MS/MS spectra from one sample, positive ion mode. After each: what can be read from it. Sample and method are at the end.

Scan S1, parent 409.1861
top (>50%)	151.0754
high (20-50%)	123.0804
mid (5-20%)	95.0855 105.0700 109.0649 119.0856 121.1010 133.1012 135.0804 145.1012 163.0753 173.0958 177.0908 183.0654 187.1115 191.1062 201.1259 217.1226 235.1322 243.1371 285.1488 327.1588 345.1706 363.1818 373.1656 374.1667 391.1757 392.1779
Likely formula C21H28O8 ([M+H]+, ion C21H29O8+). Eluted at 6.1 min.
Assigned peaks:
- 391.1757 C21H27O7+ (loss of H2O)
- 373.1656 C21H25O6+ (loss of 2 H2O)
- 345.1706 C20H25O5+ (loss of CH2O2 + H2O)
- 327.1588 C20H23O4+ (loss of CH6O4)
- 285.1488 C18H21O3+ (loss of C3H8O5)
- 243.1371 C16H19O2+ (loss of C5H10O6)
- 235.1322 C14H19O3+ (loss of C7H10O5)
- 217.1226 C14H17O2+ (loss of C7H12O6)
- 191.1062 C12H15O2+
- 187.1115 C13H15O+
- 183.0654 C9H11O4+
- 177.0908 C11H13O2+
- 173.0958 C12H13O+
- 163.0753 C10H11O2+
- 151.0754 C9H11O2+
- 145.1012 C11H13+
- 135.0804 C9H11O+
- 119.0856 C9H11+
- 109.0649 C7H9O+
- 105.0700 C8H9+
- 95.0855 C7H11+

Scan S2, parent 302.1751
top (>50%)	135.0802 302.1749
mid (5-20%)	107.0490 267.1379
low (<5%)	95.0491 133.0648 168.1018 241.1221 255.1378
Composition C18H24NO3+; not identified further. Class: Benzene and substituted derivatives. Eluted at 6.1 min.
Assigned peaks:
- 302.1749 precursor
- 267.1379 C18H19O2+ (loss of H2O + NH3)
- 135.0802 C9H11O+ (loss of C9H13NO2)
- 107.0490 C7H7O+ (loss of C11H17NO2)

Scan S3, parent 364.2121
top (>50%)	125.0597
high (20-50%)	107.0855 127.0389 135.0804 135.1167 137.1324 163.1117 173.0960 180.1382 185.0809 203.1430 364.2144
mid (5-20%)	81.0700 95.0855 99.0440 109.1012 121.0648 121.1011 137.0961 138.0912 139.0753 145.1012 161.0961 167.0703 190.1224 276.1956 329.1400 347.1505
Composition C20H30NO5+; not identified further. Eluted at 6.0 min.
Assigned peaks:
- 364.2144 precursor
- 276.1956 C17H26NO2+ (loss of C3H4O3)
- 203.1430 C14H19O+ (loss of C6H11NO4)
- 190.1224 C12H16NO+ (loss of C8H14O4)
- 185.0809 C9H13O4+ (loss of C11H17NO)
- 180.1382 C11H18NO+ (loss of C9H12O4)
- 173.0960 C12H13O+ (loss of C8H17NO4)
- 167.0703 C9H11O3+ (loss of C11H19NO2)
- 163.1117 C11H15O+
- 161.0961 C11H13O+
- 145.1012 C11H13+
- 139.0753 C8H11O2+
- 138.0912 C8H12NO+
- 137.1324 C10H17+
- 137.0961 C9H13O+
- 135.1167 C10H15+
- 135.0804 C9H11O+
- 127.0389 C6H7O3+
- 125.0597 C7H9O2+
- 121.0648 C8H9O+
- 109.1012 C8H13+
- 107.0855 C8H11+
- 99.0440 C5H7O2+
- 95.0855 C7H11+
- 81.0700 C6H9+

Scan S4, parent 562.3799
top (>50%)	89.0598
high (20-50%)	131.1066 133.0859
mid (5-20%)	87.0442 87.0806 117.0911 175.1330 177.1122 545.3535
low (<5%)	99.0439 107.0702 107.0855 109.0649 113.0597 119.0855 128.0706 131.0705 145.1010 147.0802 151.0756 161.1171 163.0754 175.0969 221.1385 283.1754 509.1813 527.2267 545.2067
Likely formula C25H52O12 ([M+NH4]+, ion C25H56NO12+). Class: Organooxygen compounds. Eluted at 6.0 min.
Candidates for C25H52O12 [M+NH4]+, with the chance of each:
- 43% CCCOCCOCCOCCOCCOCCOCCOCCOCCOCCOCCOCCO
- 24% CC(C)OCCOCCOCCOCCOCCOCCOCCOCCOCCOCCOCCO
- 33% other
Assigned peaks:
- 545.3535 C25H53O12+ (loss of NH3)
- 177.1122 C8H17O4+
- 175.1330 C9H19O3+
- 131.1066 C7H15O2+
- 117.0911 C6H13O2+
- 89.0598 C4H9O2+
- 87.0806 C5H11O+
- 87.0442 C4H7O2+

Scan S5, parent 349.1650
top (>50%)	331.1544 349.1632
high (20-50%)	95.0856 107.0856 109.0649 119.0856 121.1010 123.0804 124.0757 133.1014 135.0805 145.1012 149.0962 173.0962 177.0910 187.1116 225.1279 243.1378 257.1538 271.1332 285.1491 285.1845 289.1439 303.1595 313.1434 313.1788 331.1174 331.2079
Composition C19H25O6+; not identified further. Eluted at 6.0 min.
Assigned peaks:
- 349.1632 precursor
- 331.1544 C19H23O5+ (loss of H2O)
- 313.1434 C19H21O4+ (loss of 2 H2O)
- 303.1595 C18H23O4+ (loss of CH2O2)
- 289.1439 C17H21O4+ (loss of C2H4O2)
- 285.1491 C18H21O3+ (loss of CH2O2 + H2O)
- 271.1332 C17H19O3+ (loss of C2H6O3)
- 257.1538 C17H21O2+ (loss of C2H4O4)
- 243.1378 C16H19O2+ (loss of C3H6O4)
- 225.1279 C16H17O+ (loss of C3H8O5)
- 187.1116 C13H15O+ (loss of C6H10O5)
- 177.0910 C11H13O2+ (loss of C8H12O4)
- 173.0962 C12H13O+ (loss of C7H12O5)
- 149.0962 C10H13O+
- 145.1012 C11H13+
- 135.0805 C9H11O+
- 119.0856 C9H11+
- 109.0649 C7H9O+
- 107.0856 C8H11+
- 95.0856 C7H11+

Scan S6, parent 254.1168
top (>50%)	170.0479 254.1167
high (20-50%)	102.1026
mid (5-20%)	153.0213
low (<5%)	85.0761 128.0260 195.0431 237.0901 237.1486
[M+H]+, C11H16ClN5, CC(C)N=C(N)N=C(N)Nc1ccc(Cl)cc1, Proguanil [level 2]. (Organic nitrogen compounds / Organonitrogen compounds). Eluted at 6.1 min.
Assigned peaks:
- 254.1167 precursor
- 237.0901 C11H14ClN4+ (loss of NH3)
- 195.0431 C8H8ClN4+ (loss of C3H9N)
- 170.0479 C7H9ClN3+ from *N=C(N)Nc1ccc(Cl)cc1
- 153.0213 C7H6ClN2+ (loss of C4H11N3)
- 128.0260 C6H7ClN+ from *Nc1ccc(Cl)cc1
- 102.1026 C4H12N3+ (loss of C7H5ClN2)
- 85.0761 C4H9N2+ from *C(N)=NC(C)C

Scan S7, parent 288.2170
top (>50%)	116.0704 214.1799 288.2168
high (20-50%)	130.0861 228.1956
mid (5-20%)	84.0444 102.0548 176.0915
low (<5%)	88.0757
Composition C15H30NO4+; not identified further. Eluted at 6.0 min.
Assigned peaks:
- 288.2168 precursor
- 228.1956 C13H26NO2+ (loss of C2H4O2)
- 214.1799 C12H24NO2+ (loss of C3H6O2)
- 176.0915 C7H14NO4+ (loss of C8H16)
- 130.0861 C6H12NO2+ (loss of C9H18O2)
- 116.0704 C5H10NO2+ (loss of C10H20O2)
- 102.0548 C4H8NO2+ (loss of C11H22O2)
- 84.0444 C4H6NO+

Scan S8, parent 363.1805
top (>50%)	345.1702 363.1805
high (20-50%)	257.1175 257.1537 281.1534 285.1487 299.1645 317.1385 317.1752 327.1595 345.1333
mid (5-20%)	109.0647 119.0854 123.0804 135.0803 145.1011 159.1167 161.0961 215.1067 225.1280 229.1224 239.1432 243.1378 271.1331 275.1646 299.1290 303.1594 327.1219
Composition C20H27O6+; not identified further. Eluted at 6.1 min.
Assigned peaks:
- 363.1805 precursor
- 345.1702 C20H25O5+ (loss of H2O)
- 327.1595 C20H23O4+ (loss of 2 H2O)
- 317.1752 C19H25O4+ (loss of CH2O2)
- 317.1385 C18H21O5+ (loss of C2H6O)
- 303.1594 C18H23O4+ (loss of C2H4O2)
- 299.1645 C19H23O3+ (loss of CH2O2 + H2O)
- 285.1487 C18H21O3+ (loss of C2H6O3)
- 281.1534 C19H21O2+ (loss of CH6O4)
- 275.1646 C17H23O3+ (loss of C3H4O3)
- 271.1331 C17H19O3+ (loss of C3H8O3)
- 257.1537 C17H21O2+ (loss of C3H6O4)
- 257.1175 C16H17O3+ (loss of C4H10O3)
- 243.1378 C16H19O2+ (loss of C4H8O4)
- 239.1432 C17H19O+ (loss of C3H8O5)
- 229.1224 C15H17O2+ (loss of C5H10O4)
- 225.1280 C16H17O+ (loss of C4H10O5)
- 215.1067 C14H15O2+ (loss of C6H12O4)
- 161.0961 C11H13O+
- 159.1167 C12H15+
- 145.1011 C11H13+
- 135.0803 C9H11O+
- 119.0854 C9H11+
- 109.0647 C7H9O+

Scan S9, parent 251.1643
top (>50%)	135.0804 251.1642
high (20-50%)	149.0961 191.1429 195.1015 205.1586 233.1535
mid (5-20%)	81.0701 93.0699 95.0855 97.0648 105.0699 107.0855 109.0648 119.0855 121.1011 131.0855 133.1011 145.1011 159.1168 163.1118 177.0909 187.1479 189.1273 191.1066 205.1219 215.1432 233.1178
Likely formula C15H22O3 ([M+H]+, ion C15H23O3+). Eluted at 6.2 min.
Assigned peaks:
- 251.1642 precursor
- 233.1535 C15H21O2+ (loss of H2O)
- 215.1432 C15H19O+ (loss of 2 H2O)
- 205.1586 C14H21O+ (loss of CH2O2)
- 205.1219 C13H17O2+ (loss of C2H6O)
- 195.1015 C11H15O3+ (loss of C4H8)
- 191.1429 C13H19O+ (loss of C2H4O2)
- 191.1066 C12H15O2+ (loss of C3H8O)
- 189.1273 C13H17O+ (loss of C2H6O2)
- 187.1479 C14H19+ (loss of CH2O2 + H2O)
- 177.0909 C11H13O2+ (loss of C4H10O)
- 163.1118 C11H15O+ (loss of C4H8O2)
- 159.1168 C12H15+ (loss of C3H8O3)
- 149.0961 C10H13O+ (loss of C5H10O2)
- 145.1011 C11H13+ (loss of C4H10O3)
- 135.0804 C9H11O+ (loss of C6H12O2)
- 131.0855 C10H11+ (loss of C5H12O3)
- 119.0855 C9H11+ (loss of C6H12O3)
- 109.0648 C7H9O+ (loss of C8H14O2)
- 107.0855 C8H11+ (loss of C7H12O3)
- 105.0699 C8H9+ (loss of C7H14O3)
- 97.0648 C6H9O+ (loss of C9H14O2)
- 95.0855 C7H11+ (loss of C8H12O3)
- 93.0699 C7H9+ (loss of C8H14O3)
- 81.0701 C6H9+ (loss of C9H14O3)

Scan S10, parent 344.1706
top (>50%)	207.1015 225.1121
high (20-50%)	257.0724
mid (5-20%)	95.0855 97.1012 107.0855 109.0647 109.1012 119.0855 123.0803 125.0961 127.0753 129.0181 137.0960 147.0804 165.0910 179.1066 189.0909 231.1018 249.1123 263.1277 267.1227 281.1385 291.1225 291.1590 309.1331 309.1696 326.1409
Likely formula C16H22O7 ([M+NH4]+, ion C16H26NO7+). Eluted at 5.9 min.
Assigned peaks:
- 309.1331 C16H21O6+ (loss of H2O + NH3)
- 291.1225 C16H19O5+ (loss of 2 H2O + NH3)
- 281.1385 C15H21O5+ (loss of CH5NO2)
- 267.1227 C14H19O5+ (loss of C2H7NO2)
- 263.1277 C15H19O4+ (loss of CH7NO3)
- 249.1123 C14H17O4+ (loss of C2H9NO3)
- 231.1018 C14H15O3+ (loss of C2H11NO4)
- 225.1121 C12H17O4+ (loss of C4H9NO3)
- 207.1015 C12H15O3+ (loss of C4H11NO4)
- 189.0909 C12H13O2+ (loss of C4H13NO5)
- 179.1066 C11H15O2+ (loss of C5H11NO5)
- 165.0910 C10H13O2+ (loss of C6H13NO5)
- 147.0804 C10H11O+ (loss of C6H15NO6)
- 137.0960 C9H13O+
- 129.0181 C5H5O4+
- 127.0753 C7H11O2+
- 125.0961 C8H13O+
- 119.0855 C9H11+
- 109.1012 C8H13+
- 109.0647 C7H9O+
- 107.0855 C8H11+
- 97.1012 C7H13+
- 95.0855 C7H11+

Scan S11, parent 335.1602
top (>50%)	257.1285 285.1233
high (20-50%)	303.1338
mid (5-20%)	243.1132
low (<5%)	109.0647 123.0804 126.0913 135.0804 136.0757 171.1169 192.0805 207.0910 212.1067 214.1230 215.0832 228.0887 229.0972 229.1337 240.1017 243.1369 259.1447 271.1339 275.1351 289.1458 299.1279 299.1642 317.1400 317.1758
Likely formula C17H22N2O5 ([M+H]+, ion C17H23N2O5+). Eluted at 5.9 min.
Assigned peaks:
- 303.1338 C16H19N2O4+ (loss of CH4O)
- 285.1233 C16H17N2O3+ (loss of CH6O2)
- 257.1285 C15H17N2O2+ (loss of C2H6O3)
- 243.1132 C14H15N2O2+ (loss of C3H8O3)
- 229.1337 C14H17N2O+ (loss of C3H6O4)

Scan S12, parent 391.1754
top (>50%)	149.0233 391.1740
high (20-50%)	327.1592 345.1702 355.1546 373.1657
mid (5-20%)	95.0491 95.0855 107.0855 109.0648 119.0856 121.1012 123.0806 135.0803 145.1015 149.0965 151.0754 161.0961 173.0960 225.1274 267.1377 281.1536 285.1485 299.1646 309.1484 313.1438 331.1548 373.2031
Composition C21H27O7+; not identified further. Eluted at 6.2 min.
Assigned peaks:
- 391.1740 precursor
- 373.1657 C21H25O6+ (loss of H2O)
- 355.1546 C21H23O5+ (loss of 2 H2O)
- 345.1702 C20H25O5+ (loss of CH2O2)
- 331.1548 C19H23O5+ (loss of C2H4O2)
- 327.1592 C20H23O4+ (loss of CH2O2 + H2O)
- 313.1438 C19H21O4+ (loss of C2H6O3)
- 309.1484 C20H21O3+ (loss of CH6O4)
- 299.1646 C19H23O3+ (loss of C2H4O4)
- 285.1485 C18H21O3+ (loss of C3H6O4)
- 281.1536 C19H21O2+ (loss of C2H6O5)
- 267.1377 C18H19O2+ (loss of C3H8O5)
- 225.1274 C16H17O+ (loss of C5H10O6)
- 173.0960 C12H13O+
- 161.0961 C11H13O+
- 151.0754 C9H11O2+
- 149.0965 C10H13O+
- 149.0233 C8H5O3+
- 145.1015 C11H13+
- 135.0803 C9H11O+
- 119.0856 C9H11+
- 109.0648 C7H9O+
- 107.0855 C8H11+
- 95.0855 C7H11+
- 95.0491 C6H7O+

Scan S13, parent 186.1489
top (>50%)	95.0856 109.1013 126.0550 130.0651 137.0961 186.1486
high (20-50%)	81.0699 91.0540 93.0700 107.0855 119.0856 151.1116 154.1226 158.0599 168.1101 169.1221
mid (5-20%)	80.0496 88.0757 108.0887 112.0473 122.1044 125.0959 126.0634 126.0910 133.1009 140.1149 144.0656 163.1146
Composition C10H20NO2+; not identified further. Eluted at 5.9 min.
Candidates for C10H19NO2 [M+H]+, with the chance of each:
- 10% methyl 2-[1-(aminomethyl)cyclohexyl]acetate, COC(=O)CC1(CN)CCCCC1
- 90% other
Assigned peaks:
- 186.1486 precursor
- 169.1221 C10H17O2+ (loss of NH3)
- 154.1226 C9H16NO+ (loss of CH4O)
- 151.1116 C10H15O+ (loss of H2O + NH3)
- 137.0961 C9H13O+ (loss of CH7NO)
- 126.0910 C7H12NO+ (loss of C3H8O)
- 125.0959 C8H13O+ (loss of C2H7NO)
- 119.0856 C9H11+ (loss of CH9NO2)
- 109.1013 C8H13+ (loss of C2H7NO2)
- 107.0855 C8H11+ (loss of C2H9NO2)
- 95.0856 C7H11+ (loss of C3H9NO2)
- 93.0700 C7H9+ (loss of C3H11NO2)
- 91.0540 C7H7+ (loss of C3H13NO2)
- 88.0757 C4H10NO+ (loss of C6H10O)
- 81.0699 C6H9+ (loss of C4H11NO2)
- 80.0496 C5H6N+ (loss of C5H14O2)

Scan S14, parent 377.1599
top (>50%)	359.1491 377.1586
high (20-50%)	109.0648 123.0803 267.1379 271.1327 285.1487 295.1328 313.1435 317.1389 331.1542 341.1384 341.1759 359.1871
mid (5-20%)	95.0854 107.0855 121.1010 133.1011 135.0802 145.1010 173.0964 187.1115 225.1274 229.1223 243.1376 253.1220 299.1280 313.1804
Composition C20H25O7+; not identified further. Eluted at 6.0 min.
Assigned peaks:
- 377.1586 precursor
- 359.1491 C20H23O6+ (loss of H2O)
- 341.1384 C20H21O5+ (loss of 2 H2O)
- 331.1542 C19H23O5+ (loss of CH2O2)
- 317.1389 C18H21O5+ (loss of C2H4O2)
- 313.1435 C19H21O4+ (loss of CH2O2 + H2O)
- 299.1280 C18H19O4+ (loss of C2H6O3)
- 295.1328 C19H19O3+ (loss of CH6O4)
- 285.1487 C18H21O3+ (loss of C2H4O4)
- 271.1327 C17H19O3+ (loss of C3H6O4)
- 267.1379 C18H19O2+ (loss of C2H6O5)
- 253.1220 C17H17O2+ (loss of C3H8O5)
- 243.1376 C16H19O2+ (loss of C4H6O5)
- 229.1223 C15H17O2+ (loss of C5H8O5)
- 225.1274 C16H17O+ (loss of C4H8O6)
- 187.1115 C13H15O+ (loss of C7H10O6)
- 173.0964 C12H13O+
- 145.1010 C11H13+
- 135.0802 C9H11O+
- 109.0648 C7H9O+
- 107.0855 C8H11+
- 95.0854 C7H11+

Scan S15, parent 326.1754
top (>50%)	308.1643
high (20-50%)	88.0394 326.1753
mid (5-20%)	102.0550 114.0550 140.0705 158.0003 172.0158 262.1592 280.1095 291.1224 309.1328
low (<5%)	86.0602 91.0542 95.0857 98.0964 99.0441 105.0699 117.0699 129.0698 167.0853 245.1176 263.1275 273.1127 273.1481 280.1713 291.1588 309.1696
Likely formula C20H23NO3 ([M+H]+, ion C20H24NO3+). Eluted at 5.9 min.
Candidates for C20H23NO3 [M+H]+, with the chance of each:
- 17% O=C(O)CN1CCC(C(O)(c2ccccc2)c2ccccc2)CC1 (in silico)
- 83% other
Assigned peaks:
- 326.1753 precursor
- 308.1643 C20H22NO2+ (loss of H2O)
- 280.1095 C18H16O3+•
- 262.1592 C19H20N+ (loss of CH2O2 + H2O)
- 140.0705 C7H10NO2+ (loss of C13H14O)
- 114.0550 C5H8NO2+
- 102.0550 C4H8NO2+
- 91.0542 C7H7+
- 88.0394 C3H6NO2+

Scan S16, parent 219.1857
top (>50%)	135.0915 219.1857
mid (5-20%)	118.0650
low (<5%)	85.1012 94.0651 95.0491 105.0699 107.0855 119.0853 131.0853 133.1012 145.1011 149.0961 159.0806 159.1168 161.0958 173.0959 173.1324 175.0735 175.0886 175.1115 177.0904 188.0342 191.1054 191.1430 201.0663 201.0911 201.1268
Likely formula C14H22N2 ([M+H]+, ion C14H23N2+). Eluted at 6.0 min.
Assigned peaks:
- 219.1857 precursor
- 173.1324 C13H17+ (loss of CH6N2)
- 159.1168 C12H15+ (loss of C2H8N2)
- 145.1011 C11H13+ (loss of C3H10N2)
- 135.0915 C8H11N2+ (loss of C6H12)
- 131.0853 C10H11+ (loss of C4H12N2)
- 118.0650 C8H8N+ (loss of C6H15N)
- 94.0651 C6H8N+ (loss of C8H15N)
- 85.1012 C6H13+ (loss of C8H10N2)

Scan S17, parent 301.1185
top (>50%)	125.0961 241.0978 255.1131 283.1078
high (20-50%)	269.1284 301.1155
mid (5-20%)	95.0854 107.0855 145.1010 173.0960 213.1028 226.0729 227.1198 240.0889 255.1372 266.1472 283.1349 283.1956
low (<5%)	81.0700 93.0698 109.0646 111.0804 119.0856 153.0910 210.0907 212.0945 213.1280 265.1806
Likely formula C16H16N2O4 ([M+H]+, ion C16H17N2O4+). Eluted at 6.0 min.
Assigned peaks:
- 301.1155 precursor
- 283.1078 C16H15N2O3+ (loss of H2O)
- 255.1131 C15H15N2O2+ (loss of CH2O2)
- 241.0978 C14H13N2O2+ (loss of C2H4O2)
- 240.0889 C14H12N2O2+•
- 213.1280 C15H17O+ (loss of CN2O3)
- 213.1028 C13H13N2O+ (loss of C3H4O3)
- 210.0907 C14H12NO+ (loss of C2H5NO3)
- 173.0960 C12H13O+ (loss of C4H4N2O3)
- 153.0910 C9H13O2+ (loss of C7H4N2O2)
- 145.1010 C11H13+ (loss of C5H4N2O4)
- 125.0961 C8H13O+ (loss of C8H4N2O3)
- 119.0856 C9H11+ (loss of C7H6N2O4)
- 111.0804 C7H11O+ (loss of C9H6N2O3)
- 109.0646 C7H9O+ (loss of C9H8N2O3)
- 107.0855 C8H11+ (loss of C8H6N2O4)
- 95.0854 C7H11+
- 93.0698 C7H9+
- 81.0700 C6H9+

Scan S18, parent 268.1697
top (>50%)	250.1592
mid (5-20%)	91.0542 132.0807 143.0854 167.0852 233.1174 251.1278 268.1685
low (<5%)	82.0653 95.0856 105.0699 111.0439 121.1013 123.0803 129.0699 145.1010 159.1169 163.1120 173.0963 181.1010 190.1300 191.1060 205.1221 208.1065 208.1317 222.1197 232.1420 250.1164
C18H21NO, seen as [M+H]+; assigned to Azacyclonol, OC(c1ccccc1)(c1ccccc1)C1CCNCC1. Class: Benzene and substituted derivatives. Eluted at 5.9 min.
Candidates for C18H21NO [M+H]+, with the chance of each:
- 98% Azacyclonol, OC(c1ccccc1)(c1ccccc1)C1CCNCC1
- 2% other
Assigned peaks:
- 268.1685 precursor
- 250.1592 C18H20N+ (loss of H2O)
- 181.1010 C14H13+ (loss of C4H9NO)
- 167.0852 C13H11+ (loss of C5H11NO)
- 143.0854 C11H11+ (loss of C7H11NO)
- 132.0807 C9H10N+ (loss of C9H12O)
- 105.0699 C8H9+ (loss of C10H13NO)
- 91.0542 C7H7+ (loss of C11H15NO)

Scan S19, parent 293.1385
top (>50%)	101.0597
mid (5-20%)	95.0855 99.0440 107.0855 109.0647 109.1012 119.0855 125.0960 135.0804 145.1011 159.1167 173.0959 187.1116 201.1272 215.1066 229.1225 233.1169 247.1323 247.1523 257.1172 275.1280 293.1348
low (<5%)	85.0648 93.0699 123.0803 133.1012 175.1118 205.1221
Composition C16H21O5+; not identified further. Eluted at 6.1 min.
Assigned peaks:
- 275.1280 C16H19O4+ (loss of H2O)
- 257.1172 C16H17O3+ (loss of 2 H2O)
- 247.1323 C15H19O3+ (loss of CH2O2)
- 233.1169 C14H17O3+ (loss of C2H4O2)
- 229.1225 C15H17O2+ (loss of CH2O2 + H2O)
- 215.1066 C14H15O2+ (loss of C2H6O3)
- 205.1221 C13H17O2+ (loss of C3H4O3)
- 201.1272 C14H17O+ (loss of C2H4O4)
- 187.1116 C13H15O+ (loss of C3H6O4)
- 175.1118 C12H15O+ (loss of C4H6O4)
- 173.0959 C12H13O+ (loss of C4H8O4)
- 159.1167 C12H15+ (loss of C4H6O5)
- 145.1011 C11H13+ (loss of C5H8O5)
- 135.0804 C9H11O+ (loss of C7H10O4)
- 125.0960 C8H13O+ (loss of C8H8O4)
- 119.0855 C9H11+ (loss of C7H10O5)
- 109.1012 C8H13+ (loss of C8H8O5)
- 109.0647 C7H9O+ (loss of C9H12O4)
- 107.0855 C8H11+ (loss of C8H10O5)
- 101.0597 C5H9O2+ (loss of C11H12O3)
- 99.0440 C5H7O2+ (loss of C11H14O3)
- 95.0855 C7H11+ (loss of C9H10O5)
- 93.0699 C7H9+
- 85.0648 C5H9O+

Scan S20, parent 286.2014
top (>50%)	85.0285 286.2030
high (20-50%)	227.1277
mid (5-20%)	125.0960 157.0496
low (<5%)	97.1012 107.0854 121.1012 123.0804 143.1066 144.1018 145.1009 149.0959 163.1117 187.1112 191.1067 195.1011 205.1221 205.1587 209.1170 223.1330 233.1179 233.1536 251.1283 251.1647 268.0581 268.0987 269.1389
Composition C15H28NO4+; not identified further. Class: Fatty Acyls. Eluted at 5.8 min.
Assigned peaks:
- 286.2030 precursor
- 227.1277 C12H19O4+ (loss of C3H9N)
- 157.0496 C7H9O4+ (loss of C8H19N)
- 143.1066 C8H15O2+ (loss of C7H13NO2)
- 125.0960 C8H13O+ (loss of C7H15NO3)
- 85.0285 C4H5O2+

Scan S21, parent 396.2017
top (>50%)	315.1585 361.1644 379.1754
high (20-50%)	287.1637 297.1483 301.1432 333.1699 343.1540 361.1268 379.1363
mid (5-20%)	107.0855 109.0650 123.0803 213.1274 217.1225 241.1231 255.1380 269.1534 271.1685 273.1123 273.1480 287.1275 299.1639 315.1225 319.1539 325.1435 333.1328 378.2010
Likely formula C20H26O7 ([M+NH4]+, ion C20H30NO7+). Eluted at 6.1 min.
Assigned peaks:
- 379.1754 C20H27O7+ (loss of NH3)
- 361.1644 C20H25O6+ (loss of H2O + NH3)
- 343.1540 C20H23O5+ (loss of 2 H2O + NH3)
- 333.1699 C19H25O5+ (loss of CH5NO2)
- 333.1328 C18H21O6+ (loss of C2H9NO)
- 325.1435 C20H21O4+ (loss of H9NO3)
- 319.1539 C18H23O5+ (loss of C2H7NO2)
- 315.1585 C19H23O4+ (loss of CH7NO3)
- 315.1225 C18H19O5+ (loss of C2H11NO2)
- 301.1432 C18H21O4+ (loss of C2H9NO3)
- 299.1639 C19H23O3+ (loss of CH7NO4)
- 297.1483 C19H21O3+ (loss of CH9NO4)
- 287.1637 C18H23O3+ (loss of C2H7NO4)
- 287.1275 C17H19O4+ (loss of C3H11NO3)
- 273.1480 C17H21O3+ (loss of C3H9NO4)
- 271.1685 C18H23O2+ (loss of C2H7NO5)
- 269.1534 C18H21O2+ (loss of C2H9NO5)
- 255.1380 C17H19O2+ (loss of C3H11NO5)
- 217.1225 C14H17O2+ (loss of C6H13NO5)
- 213.1274 C15H17O+ (loss of C5H13NO6)
- 109.0650 C7H9O+
- 107.0855 C8H11+

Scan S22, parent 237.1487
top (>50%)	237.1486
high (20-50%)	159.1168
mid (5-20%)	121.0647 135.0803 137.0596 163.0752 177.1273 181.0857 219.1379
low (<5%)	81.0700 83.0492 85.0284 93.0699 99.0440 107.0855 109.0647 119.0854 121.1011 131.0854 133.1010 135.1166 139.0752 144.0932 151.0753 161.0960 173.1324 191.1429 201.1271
Likely formula C14H20O3 ([M+H]+, ion C14H21O3+). Eluted at 6.2 min.
Assigned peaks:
- 237.1486 precursor
- 219.1379 C14H19O2+ (loss of H2O)
- 201.1271 C14H17O+ (loss of 2 H2O)
- 191.1429 C13H19O+ (loss of CH2O2)
- 181.0857 C10H13O3+ (loss of C4H8)
- 177.1273 C12H17O+ (loss of C2H4O2)
- 173.1324 C13H17+ (loss of CH2O2 + H2O)
- 163.0752 C10H11O2+ (loss of C4H10O)
- 161.0960 C11H13O+ (loss of C3H8O2)
- 159.1168 C12H15+ (loss of C2H6O3)
- 151.0753 C9H11O2+ (loss of C5H10O)
- 139.0752 C8H11O2+ (loss of C6H10O)
- 137.0596 C8H9O2+ (loss of C6H12O)
- 135.1166 C10H15+ (loss of C4H6O3)
- 135.0803 C9H11O+ (loss of C5H10O2)
- 131.0854 C10H11+ (loss of C4H10O3)
- 121.0647 C8H9O+ (loss of C6H12O2)
- 119.0854 C9H11+ (loss of C5H10O3)
- 109.0647 C7H9O+ (loss of C7H12O2)
- 107.0855 C8H11+ (loss of C6H10O3)
- 99.0440 C5H7O2+ (loss of C9H14O)
- 93.0699 C7H9+ (loss of C7H12O3)
- 85.0284 C4H5O2+ (loss of C10H16O)
- 83.0492 C5H7O+ (loss of C9H14O2)
- 81.0700 C6H9+ (loss of C8H12O3)

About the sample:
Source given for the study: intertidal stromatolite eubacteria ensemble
Mass spectrometer: Q Exactive
Sample: material: pool water (dissolved organic matter); method: C18 reverse phase, positive ESI, Q Exactive; site: S5; setting: stromatolite barrage pool
Dataset: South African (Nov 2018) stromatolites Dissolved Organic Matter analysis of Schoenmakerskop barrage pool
